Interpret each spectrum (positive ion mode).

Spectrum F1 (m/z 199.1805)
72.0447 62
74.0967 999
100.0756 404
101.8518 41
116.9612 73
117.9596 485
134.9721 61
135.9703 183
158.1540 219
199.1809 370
C11H23N2O+; most likely C11H22N2O as [M+H]+. No structure assigned. Confidence 0.99. RT = 10.4 min.
Structure candidates for C11H22N2O [M+H]+, most likely first: 3-cyclohexyl-1,1-diethylurea, CCN(CC)C(=O)NC1CCCCC1 (0.20); not listed (0.80)
Fragment ions: 72.0447 = C3H6NO+; 74.0967 = C4H12N+; 100.0756 = C5H10NO+; 158.1540 = C9H20NO+; 199.1809 = precursor

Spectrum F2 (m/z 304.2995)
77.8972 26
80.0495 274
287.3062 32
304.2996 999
Ion formula C21H38N+; adduct and structure open. Class: Pyridines and derivatives. Confidence 1.00. RT = 10.4 min.
Fragment ions: 80.0495 = C5H6N+; 304.2996 = precursor

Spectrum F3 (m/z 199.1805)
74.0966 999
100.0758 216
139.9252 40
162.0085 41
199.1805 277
C11H23N2O+; most likely C11H22N2O as [M+H]+. No structure assigned. Class: Organic carbonic acids and derivatives. Confidence 0.94. RT = 8.4 min.
Structure candidates for C11H22N2O [M+H]+, most likely first: 3-cyclohexyl-1,1-diethylurea, CCN(CC)C(=O)NC1CCCCC1 (0.43); not listed (0.57)
Fragment ions: 74.0966 = C4H12N+; 100.0758 = C5H10NO+; 199.1805 = precursor

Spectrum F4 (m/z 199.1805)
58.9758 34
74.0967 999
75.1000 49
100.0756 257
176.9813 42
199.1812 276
C11H23N2O+; most likely C11H22N2O as [M+H]+. No structure assigned. Class: Organic carbonic acids and derivatives. Confidence 0.95. RT = 8.7 min.
Structure candidates for C11H22N2O [M+H]+, most likely first: 3-cyclohexyl-1,1-diethylurea, CCN(CC)C(=O)NC1CCCCC1 (0.11); not listed (0.89)
Fragment ions: 74.0967 = C4H12N+; 100.0756 = C5H10NO+; 199.1812 = precursor

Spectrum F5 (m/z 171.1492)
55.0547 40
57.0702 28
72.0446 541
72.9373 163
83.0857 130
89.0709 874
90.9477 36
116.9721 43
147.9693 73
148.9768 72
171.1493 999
C9H19N2O+; most likely C9H18N2O as [M+H]+. No structure assigned. Confidence 0.99. RT = 10.8 min.
Structure candidates for C9H18N2O [M+H]+, most likely first: 3-Cyclohexyl-1,1-dimethylurea, CN(C)C(=O)NC1CCCCC1 (0.29); not listed (0.71)
Fragment ions: 55.0547 = C4H7+; 72.0446 = C3H6NO+; 83.0857 = C6H11+; 89.0709 = C3H9N2O+; 171.1493 = precursor

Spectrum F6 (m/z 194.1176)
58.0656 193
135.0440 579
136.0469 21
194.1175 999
Ion formula C11H16NO2+; adduct and structure open. Confidence 1.00. RT = 6.9 min.
Structure candidates for C11H16NO2 [M]+, most likely first: (4-carboxyphenyl)methyl-trimethylazanium, C[N+](C)(C)Cc1ccc(C(=O)O)cc1 (0.30); not listed (0.70)
Fragment ions: 58.0656 = C3H8N+; 135.0440 = C8H7O2+; 194.1175 = precursor

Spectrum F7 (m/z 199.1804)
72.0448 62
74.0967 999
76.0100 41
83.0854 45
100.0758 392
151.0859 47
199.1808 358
C11H23N2O+; most likely C11H22N2O as [M+H]+. No structure assigned. Confidence 0.96. RT = 7.0 min.
Structure candidates for C11H22N2O [M+H]+, most likely first: 3-cyclohexyl-1,1-diethylurea, CCN(CC)C(=O)NC1CCCCC1 (0.20); not listed (0.80)
Fragment ions: 72.0448 = C3H6NO+; 74.0967 = C4H12N+; 83.0854 = C6H11+; 100.0758 = C5H10NO+; 199.1808 = precursor

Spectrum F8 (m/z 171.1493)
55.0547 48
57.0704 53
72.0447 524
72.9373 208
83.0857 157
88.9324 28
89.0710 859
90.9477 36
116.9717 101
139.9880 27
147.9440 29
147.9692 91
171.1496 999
C9H19N2O+; most likely C9H18N2O as [M+H]+. No structure assigned. Confidence 0.98. RT = 11.0 min.
Structure candidates for C9H18N2O [M+H]+, most likely first: 3-Cyclohexyl-1,1-dimethylurea, CN(C)C(=O)NC1CCCCC1 (0.29); not listed (0.71)
Fragment ions: 55.0547 = C4H7+; 57.0704 = C4H9+; 72.0447 = C3H6NO+; 83.0857 = C6H11+; 89.0710 = C3H9N2O+; 171.1496 = precursor

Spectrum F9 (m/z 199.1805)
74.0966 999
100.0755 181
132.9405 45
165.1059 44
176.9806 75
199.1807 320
C11H23N2O+; most likely C11H22N2O as [M+H]+. No structure assigned. Confidence 0.95. RT = 8.0 min.
Structure candidates for C11H22N2O [M+H]+, most likely first: 3-cyclohexyl-1,1-diethylurea, CCN(CC)C(=O)NC1CCCCC1 (0.11); not listed (0.89)
Fragment ions: 74.0966 = C4H12N+; 100.0755 = C5H10NO+; 199.1807 = precursor

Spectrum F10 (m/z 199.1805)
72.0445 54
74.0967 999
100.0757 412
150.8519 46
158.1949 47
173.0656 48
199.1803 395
C11H23N2O+; most likely C11H22N2O as [M+H]+. No structure assigned. Class: Organic carbonic acids and derivatives. Confidence 0.95. RT = 8.2 min.
Structure candidates for C11H22N2O [M+H]+, most likely first: 3-cyclohexyl-1,1-diethylurea, CCN(CC)C(=O)NC1CCCCC1 (0.20); not listed (0.80)
Fragment ions: 72.0445 = C3H6NO+; 74.0967 = C4H12N+; 100.0757 = C5H10NO+; 199.1803 = precursor

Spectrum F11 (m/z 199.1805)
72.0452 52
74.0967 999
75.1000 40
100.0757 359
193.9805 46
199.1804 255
C11H23N2O+; most likely C11H22N2O as [M+H]+. No structure assigned. Class: Organic carbonic acids and derivatives. Confidence 0.95. RT = 8.9 min.
Structure candidates for C11H22N2O [M+H]+, most likely first: 3-cyclohexyl-1,1-diethylurea, CCN(CC)C(=O)NC1CCCCC1 (0.20); not listed (0.80)
Fragment ions: 72.0452 = C3H6NO+; 74.0967 = C4H12N+; 100.0757 = C5H10NO+; 199.1804 = precursor

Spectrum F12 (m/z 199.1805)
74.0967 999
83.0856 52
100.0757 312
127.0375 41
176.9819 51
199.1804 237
C11H23N2O+; most likely C11H22N2O as [M+H]+. No structure assigned. Class: Organic carbonic acids and derivatives. Confidence 0.95. RT = 9.6 min.
Structure candidates for C11H22N2O [M+H]+, most likely first: 3-cyclohexyl-1,1-diethylurea, CCN(CC)C(=O)NC1CCCCC1 (0.20); not listed (0.80)
Fragment ions: 74.0967 = C4H12N+; 83.0856 = C6H11+; 100.0757 = C5H10NO+; 199.1804 = precursor

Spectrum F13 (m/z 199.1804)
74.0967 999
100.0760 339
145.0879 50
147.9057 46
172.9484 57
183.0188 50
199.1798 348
C11H23N2O+; most likely C11H22N2O as [M+H]+. No structure assigned. Class: Organic carbonic acids and derivatives. Confidence 0.95. RT = 8.5 min.
Structure candidates for C11H22N2O [M+H]+, most likely first: 3-cyclohexyl-1,1-diethylurea, CCN(CC)C(=O)NC1CCCCC1 (0.46); not listed (0.54)
Fragment ions: 74.0967 = C4H12N+; 100.0760 = C5H10NO+; 199.1798 = precursor

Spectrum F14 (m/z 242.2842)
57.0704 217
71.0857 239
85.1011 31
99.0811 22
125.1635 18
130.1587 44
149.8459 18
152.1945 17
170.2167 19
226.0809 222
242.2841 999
Ion formula C16H36N+; adduct and structure open. Class: Organonitrogen compounds. Confidence 1.00. RT = 10.4 min.
Fragment ions: 57.0704 = C4H9+; 71.0857 = C5H11+; 85.1011 = C6H13+; 130.1587 = C8H20N+; 242.2841 = precursor

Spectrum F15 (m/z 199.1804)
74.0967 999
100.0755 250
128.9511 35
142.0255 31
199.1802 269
C11H23N2O+; most likely C11H22N2O as [M+H]+. No structure assigned. Class: Organic carbonic acids and derivatives. Confidence 0.94. RT = 6.6 min.
Structure candidates for C11H22N2O [M+H]+, most likely first: 3-cyclohexyl-1,1-diethylurea, CCN(CC)C(=O)NC1CCCCC1 (0.43); not listed (0.57)
Fragment ions: 74.0967 = C4H12N+; 100.0755 = C5H10NO+; 199.1802 = precursor

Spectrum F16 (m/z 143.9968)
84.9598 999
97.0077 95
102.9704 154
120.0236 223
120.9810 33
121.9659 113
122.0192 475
No confident match or formula. RT = 9.6 min

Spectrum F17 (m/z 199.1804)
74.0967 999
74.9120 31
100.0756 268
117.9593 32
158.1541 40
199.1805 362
C11H23N2O+; most likely C11H22N2O as [M+H]+. No structure assigned. Confidence 0.97. RT = 10.7 min.
Structure candidates for C11H22N2O [M+H]+, most likely first: 3-cyclohexyl-1,1-diethylurea, CCN(CC)C(=O)NC1CCCCC1 (0.26); not listed (0.74)
Fragment ions: 74.0967 = C4H12N+; 100.0756 = C5H10NO+; 199.1805 = precursor

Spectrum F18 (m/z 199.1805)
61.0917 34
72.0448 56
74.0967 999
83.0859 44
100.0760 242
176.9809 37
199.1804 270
C11H23N2O+; most likely C11H22N2O as [M+H]+. No structure assigned. Class: Organic carbonic acids and derivatives. Confidence 0.96. RT = 7.1 min.
Structure candidates for C11H22N2O [M+H]+, most likely first: 3-cyclohexyl-1,1-diethylurea, CCN(CC)C(=O)NC1CCCCC1 (0.20); not listed (0.80)
Fragment ions: 72.0448 = C3H6NO+; 74.0967 = C4H12N+; 83.0859 = C6H11+; 100.0760 = C5H10NO+; 199.1804 = precursor

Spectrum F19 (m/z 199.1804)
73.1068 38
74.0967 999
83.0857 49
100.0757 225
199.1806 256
C11H23N2O+; most likely C11H22N2O as [M+H]+. No structure assigned. Class: Organic carbonic acids and derivatives. Confidence 0.96. RT = 9.4 min.
Structure candidates for C11H22N2O [M+H]+, most likely first: 3-cyclohexyl-1,1-diethylurea, CCN(CC)C(=O)NC1CCCCC1 (0.20); not listed (0.80)
Fragment ions: 74.0967 = C4H12N+; 83.0857 = C6H11+; 100.0757 = C5H10NO+; 199.1806 = precursor

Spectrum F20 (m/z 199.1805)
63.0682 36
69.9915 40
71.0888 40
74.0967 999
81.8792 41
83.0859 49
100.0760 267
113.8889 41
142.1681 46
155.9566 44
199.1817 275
C11H23N2O+; most likely C11H22N2O as [M+H]+. No structure assigned. Class: Organic carbonic acids and derivatives. Confidence 0.93. RT = 7.5 min.
Structure candidates for C11H22N2O [M+H]+, most likely first: 3-cyclohexyl-1,1-diethylurea, CCN(CC)C(=O)NC1CCCCC1 (0.20); not listed (0.80)
Fragment ions: 74.0967 = C4H12N+; 83.0859 = C6H11+; 100.0760 = C5H10NO+; 199.1817 = precursor

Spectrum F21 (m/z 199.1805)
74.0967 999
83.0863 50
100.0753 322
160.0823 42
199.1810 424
C11H23N2O+; most likely C11H22N2O as [M+H]+. No structure assigned. Class: Organic carbonic acids and derivatives. Confidence 0.96. RT = 6.8 min.
Structure candidates for C11H22N2O [M+H]+, most likely first: 3-cyclohexyl-1,1-diethylurea, CCN(CC)C(=O)NC1CCCCC1 (0.20); not listed (0.80)
Fragment ions: 74.0967 = C4H12N+; 83.0863 = C6H11+; 100.0753 = C5H10NO+; 199.1810 = precursor

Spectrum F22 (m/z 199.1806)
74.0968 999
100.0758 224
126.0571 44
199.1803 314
C11H23N2O+; most likely C11H22N2O as [M+H]+. No structure assigned. Class: Organic carbonic acids and derivatives. Confidence 0.93. RT = 9.3 min.
Structure candidates for C11H22N2O [M+H]+, most likely first: 3-cyclohexyl-1,1-diethylurea, CCN(CC)C(=O)NC1CCCCC1 (0.43); not listed (0.57)
Fragment ions: 74.0968 = C4H12N+; 100.0758 = C5H10NO+; 199.1803 = precursor

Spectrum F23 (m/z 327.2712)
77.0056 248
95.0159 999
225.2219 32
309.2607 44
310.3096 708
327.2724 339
Unknown. RT = 10.6 min

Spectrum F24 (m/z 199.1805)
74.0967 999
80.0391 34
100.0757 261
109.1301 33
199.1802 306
C11H23N2O+; most likely C11H22N2O as [M+H]+. No structure assigned. Class: Organic carbonic acids and derivatives. Confidence 0.94. RT = 7.7 min.
Structure candidates for C11H22N2O [M+H]+, most likely first: 3-cyclohexyl-1,1-diethylurea, CCN(CC)C(=O)NC1CCCCC1 (0.43); not listed (0.57)
Fragment ions: 74.0967 = C4H12N+; 100.0757 = C5H10NO+; 199.1802 = precursor

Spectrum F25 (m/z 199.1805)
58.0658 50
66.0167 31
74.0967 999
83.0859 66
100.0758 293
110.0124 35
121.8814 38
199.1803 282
C11H23N2O+; most likely C11H22N2O as [M+H]+. No structure assigned. Confidence 0.95. RT = 10.0 min.
Structure candidates for C11H22N2O [M+H]+, most likely first: 3-cyclohexyl-1,1-diethylurea, CCN(CC)C(=O)NC1CCCCC1 (0.20); not listed (0.80)
Fragment ions: 58.0658 = C3H8N+; 74.0967 = C4H12N+; 83.0859 = C6H11+; 100.0758 = C5H10NO+; 199.1803 = precursor

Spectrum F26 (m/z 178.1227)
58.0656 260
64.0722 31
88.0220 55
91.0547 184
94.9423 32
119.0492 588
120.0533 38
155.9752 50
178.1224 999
Ion formula C11H16NO+; adduct and structure open. Class: Benzene and substituted derivatives. Confidence 1.00. RT = 9.8 min.
Structure candidates for C11H16NO [M]+, most likely first: (3-formylphenyl)methyl-trimethylazanium, C[N+](C)(C)Cc1cccc(C=O)c1 (0.18); (2-formylphenyl)methyl-trimethylazanium, C[N+](C)(C)Cc1ccccc1C=O (0.18); trimethyl(phenacyl)azanium, C[N+](C)(C)CC(=O)c1ccccc1 (0.16); (4-formylphenyl)methyl-trimethylazanium, C[N+](C)(C)Cc1ccc(C=O)cc1 (0.04); not listed (0.44)
Fragment ions: 58.0656 = C3H8N+; 91.0547 = C7H7+; 119.0492 = C8H7O+; 178.1224 = precursor

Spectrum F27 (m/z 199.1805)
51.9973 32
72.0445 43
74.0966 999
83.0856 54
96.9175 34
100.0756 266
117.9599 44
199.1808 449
C11H23N2O+; most likely C11H22N2O as [M+H]+. No structure assigned. Class: Organic carbonic acids and derivatives. Confidence 0.96. RT = 10.1 min.
Structure candidates for C11H22N2O [M+H]+, most likely first: 3-cyclohexyl-1,1-diethylurea, CCN(CC)C(=O)NC1CCCCC1 (0.20); not listed (0.80)
Fragment ions: 72.0445 = C3H6NO+; 74.0966 = C4H12N+; 83.0856 = C6H11+; 100.0756 = C5H10NO+; 199.1808 = precursor

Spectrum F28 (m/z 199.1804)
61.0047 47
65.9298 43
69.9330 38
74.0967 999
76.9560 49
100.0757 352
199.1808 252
C11H23N2O+; most likely C11H22N2O as [M+H]+. No structure assigned. Class: Organic carbonic acids and derivatives. Confidence 0.94. RT = 9.8 min.
Structure candidates for C11H22N2O [M+H]+, most likely first: 3-cyclohexyl-1,1-diethylurea, CCN(CC)C(=O)NC1CCCCC1 (0.20); not listed (0.80)
Fragment ions: 74.0967 = C4H12N+; 100.0757 = C5H10NO+; 199.1808 = precursor

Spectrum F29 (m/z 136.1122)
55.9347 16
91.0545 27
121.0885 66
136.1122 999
Ion formula C9H14N+; adduct and structure open. Confidence 1.00. RT = 9.2 min.
Fragment ions: 91.0545 = C7H7+; 121.0885 = C8H11N+•; 136.1122 = precursor

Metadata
MS platform: Q Exactive
Study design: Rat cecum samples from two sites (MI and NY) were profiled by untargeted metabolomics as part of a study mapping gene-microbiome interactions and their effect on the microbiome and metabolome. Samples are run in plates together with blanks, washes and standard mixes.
Run type: blank
Method: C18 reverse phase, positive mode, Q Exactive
Study: CMI - SEED - Cecum Metabolomics
